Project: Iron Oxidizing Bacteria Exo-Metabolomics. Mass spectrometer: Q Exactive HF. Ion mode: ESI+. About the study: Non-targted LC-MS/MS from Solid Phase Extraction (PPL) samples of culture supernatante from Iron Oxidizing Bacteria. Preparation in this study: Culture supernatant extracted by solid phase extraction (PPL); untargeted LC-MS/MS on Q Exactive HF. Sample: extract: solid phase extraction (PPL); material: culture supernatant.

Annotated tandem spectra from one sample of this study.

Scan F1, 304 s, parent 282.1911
**above 60% of base peak** 89.0602 [C4H9O2+]	103.0394 [C4H7O3+]
**25-60%** 59.0498 [C3H7O+]	87.0446 [C4H7O2+]	103.0757 [C5H11O2+]	145.1224 [C8H17O2+]	147.1017 [C7H15O3+]	163.0965 [C7H15O4+]
**5-25%** 55.0549 [C4H7+]	57.0706 [C4H9+]	77.0603 [C3H9O2+]	83.0860 [C6H11+]	101.0966 [C6H13O+]	107.0708 [C4H11O3+]
Likely formula C12H24O6 ([M+NH4]+, ion C12H28NO6+).
Structure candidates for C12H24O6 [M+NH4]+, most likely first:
- 2-[2-[2-(2-butoxyethoxy)ethoxy]ethoxy]acetic acid, CCCCOCCOCCOCCOCC(=O)O (0.10)
- not listed (0.90)

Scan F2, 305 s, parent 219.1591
**above 60% of base peak** 59.0498 [C3H7O+]
**5-25%** 57.0705 [C4H9+]	87.0446 [C4H7O2+]	89.0602 [C4H9O2+]	103.0758 [C5H11O2+]	134.0602	203.1430
**below 5%** 55.0551	131.0859	159.1174	172.9927	173.1331	201.1286	202.0451
The ion is C11H23O4+.

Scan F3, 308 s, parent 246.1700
**above 60% of base peak** 112.0760 [C6H10NO+]
**25-60%** 130.0864 [C6H12NO2+]
**5-25%** 69.0705 [C5H9+]	228.1594 [C12H22NO3+ (H2O lost)]
**below 5%** 81.0706	86.0970	172.0761	220.9407	228.1023	228.1377	228.2312	229.0795	246.1712 [C12H24NO4+ precursor]
The ion is C12H24NO4+.

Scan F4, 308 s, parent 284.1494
**above 60% of base peak** 178.0863 [C10H12NO2+]
**5-25%** 74.0970 [C4H12N+]	89.0602 [C4H9O2+]	106.0656 [C7H8N+]	134.0601 [C8H8NO+]
**below 5%** 86.0968	112.0760	269.0742
Likely formula C14H21NO5 ([M+H]+, ion C14H22NO5+).
Structure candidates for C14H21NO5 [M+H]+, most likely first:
- Cc1ccc(NC(=O)OCCOCCOCCO)cc1 (in silico) (0.22)
- not listed (0.78)

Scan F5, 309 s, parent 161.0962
**above 60% of base peak** 133.0650 [C9H9O+ (C2H4 lost)]	161.0961 [C11H13O+ precursor]
**25-60%** 105.0703 [C8H9+ (C3H4O lost)]	133.1013 [C10H13+ (CO lost)]	137.9870
**5-25%** 78.9503	91.0547 [C7H7+ (C4H6O lost)]	114.9712	119.0858 [C9H11+ (C2H2O lost)]	143.0855 [C11H11+ (H2O lost)]
**below 5%** 88.0217	96.9606	117.0702	128.0622
The ion is C11H13O+.

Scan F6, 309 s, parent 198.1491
**above 60% of base peak** 135.1170 [C10H15+ (CH5NO2 lost)]	198.1489 [C11H20NO2+ precursor]
**25-60%** 69.0706 [C5H9+]	152.1435 [C10H18N+ (CH2O2 lost)]	153.1275 [C10H17O+ (CH3NO lost)]
**5-25%** 67.0549 [C5H7+]	72.0451 [C3H6NO+]	81.0704 [C6H9+]	86.0970 [C5H12N+]	93.0704 [C7H9+]	95.0860 [C7H11+]	97.0654 [C6H9O+]	107.0859 [C8H11+ (C3H9NO2 lost)]	180.1385 [C11H18NO+ (H2O lost)]
The ion is C11H20NO2+.

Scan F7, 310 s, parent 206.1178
**above 60% of base peak** 160.1121 [C11H14N+ (CH2O2 lost)]
**25-60%** 206.1175 [C12H16NO2+ precursor]
**5-25%** 118.0654 [C8H8N+ (C4H8O2 lost)]	144.0808 [C10H10N+ (C2H6O2 lost)]	145.0886	188.1070 [C12H14NO+ (H2O lost)]
**below 5%** 120.0809	131.0731	132.0808 [C9H10N+ (C3H6O2 lost)]	134.0964 [C9H12N+ (C3H4O2 lost)]
Likely formula C12H15NO2 ([M+H]+, ion C12H16NO2+).

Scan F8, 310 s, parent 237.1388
**above 60% of base peak** 144.0809 [C10H10N+ (C6H7N lost)]	237.1383 [C16H17N2+ precursor]
**5-25%** 72.0450	104.0498 [C7H6N+]	134.0966 [C9H12N+]	137.0964	179.1066	220.1123 [C16H14N+ (NH3 lost)]
**below 5%** 94.0656 [C6H8N+]	95.0862	107.0859	109.0650	152.0436	177.1275
Likely formula C16H16N2 ([M+H]+, ion C16H17N2+).

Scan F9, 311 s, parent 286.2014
**above 60% of base peak** 286.2017 [C15H28NO4+ precursor]
**25-60%** 72.0451 [C3H6NO+]	121.0651 [C8H9O+]	159.1170 [C12H15+]	187.1118 [C13H15O+ (C2H13NO3 lost)]	205.1221 [C13H17O2+ (C2H11NO2 lost)]	241.1437 [C13H21O4+ (C2H7N lost)]	250.1798	268.1907 [C15H26NO3+ (H2O lost)]
**5-25%** 74.0970 [C4H12N+]	81.0705 [C6H9+]	169.1009 [C13H13+]	177.1277 [C12H17O+]	223.1336 [C13H19O3+ (C2H9NO lost)]
The ion is C15H28NO4+.

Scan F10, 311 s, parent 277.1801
**above 60% of base peak** 235.1693 [C15H23O2+ (C2H2O lost)]
**25-60%** 162.0372	277.1803 [C17H25O3+ precursor]
**5-25%** 57.0706 [C4H9+]	116.0708	179.1069 [C11H15O2+ (C6H10O lost)]	242.1543	259.1813
**below 5%** 81.0704 [C6H9+]	84.9602	93.0704	95.0860	107.0860	119.0858 [C9H11+]
The ion is C17H25O3+.

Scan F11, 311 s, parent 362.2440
**above 60% of base peak** 74.0971 [C4H12N+]	204.0656 [C11H10NO3+]
**25-60%** 176.0708 [C10H10NO2+]
**5-25%** 57.0706 [C4H9+]	216.1020 [C13H14NO2+]
**below 5%** 112.0762	213.0237	303.3288
Best formula C20H31N3O3 as [M+H]+; not identified further.

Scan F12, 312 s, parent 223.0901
**above 60% of base peak** 112.0761 [C6H10NO+]	150.0373 [C8H8NS+ (C3H7NO lost)]
**25-60%** 223.0903 [C11H15N2OS+ precursor]
**5-25%** 69.0705 [C5H9+]	72.0451 [C3H6NO+]
**below 5%** 107.0858	109.0109	109.0651	121.1012	123.0802	128.0533 [C6H10NS+ (C5H5NO lost)]	177.1276	178.0325	205.1226
The ion is C11H15N2OS+.
